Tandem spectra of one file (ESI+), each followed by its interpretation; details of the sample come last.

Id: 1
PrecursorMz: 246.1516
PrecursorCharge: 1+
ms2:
  55.055: 315  # C4H7+
  69.070: 393  # C5H9+
  81.070: 403  # C6H9+
  83.086: 155  # C6H11+
  87.026: 358  # C4H7S+
  93.070: 143  # C7H9+
  113.964: 141
  123.117: 154  # C9H15+
  142.160: 476  # C9H20N+
  145.101: 493  # C11H13+
  157.101: 303
  185.133: 428
  200.148: 316  # C11H22NS+ (loss of CH2O2)
  214.099: 150
  223.107: 308
  228.233: 136
  229.126: 874  # C12H21O2S+ (loss of NH3)
  246.152: 999  # precursor
Annotation: C12H24NO2S+; most likely C12H23NO2S as [M+H]+. No structure assigned. Estimated probability 0.72. Eluted at 135 s.

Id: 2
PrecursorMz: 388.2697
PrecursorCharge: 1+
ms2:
  55.055: 263  # C4H7+
  83.049: 246  # C5H7O+
  86.097: 404
  93.070: 322  # C7H9+
  101.060: 735  # C5H9O2+
  111.044: 962  # C6H7O2+
  119.086: 270  # C9H11+
  129.055: 633  # C6H9O3+
  147.066: 272  # C6H11O4+
  147.081: 231  # C10H11O+
  157.102: 225  # C12H13+
  173.132: 282  # C13H17+
  181.086: 444  # C10H13O3+
  189.164: 642  # C14H21+
  299.200: 389  # C20H27O2+ (loss of H11NO4)
  317.211: 999  # C20H29O3+ (loss of H9NO3)
  335.222: 500  # C20H31O4+ (loss of 2 H2O + NH3)
  353.232: 446  # C20H33O5+ (loss of H2O + NH3)
Annotation: Ion formula C20H38NO6+; adduct and structure open. Likely class: Fatty Acyls. Estimated probability 1.00. Eluted at 128 s.

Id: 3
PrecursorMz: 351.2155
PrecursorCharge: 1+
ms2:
  55.055: 321  # C4H7+
  67.055: 252  # C5H7+
  69.070: 233  # C5H9+
  81.070: 178  # C6H9+
  83.049: 337  # C5H7O+
  91.054: 260  # C7H7+
  93.070: 228  # C7H9+
  101.060: 999  # C5H9O2+
  111.044: 832  # C6H7O2+
  129.055: 700  # C6H9O3+
  129.070: 180  # C10H9+
  131.086: 172  # C10H11+
  147.065: 262  # C6H11O4+
  157.102: 187  # C12H13+
  171.117: 363  # C13H15+
  181.086: 318  # C10H13O3+
  271.060: 536
  315.196: 193  # C20H27O3+ (loss of 2 H2O)
Annotation: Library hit: CCC=CCC(O)C=CC1C(O)CC2OC(=CCCCC(=O)O)CC21; C20H30O5; [M+H]+. Eluted at 124 s.
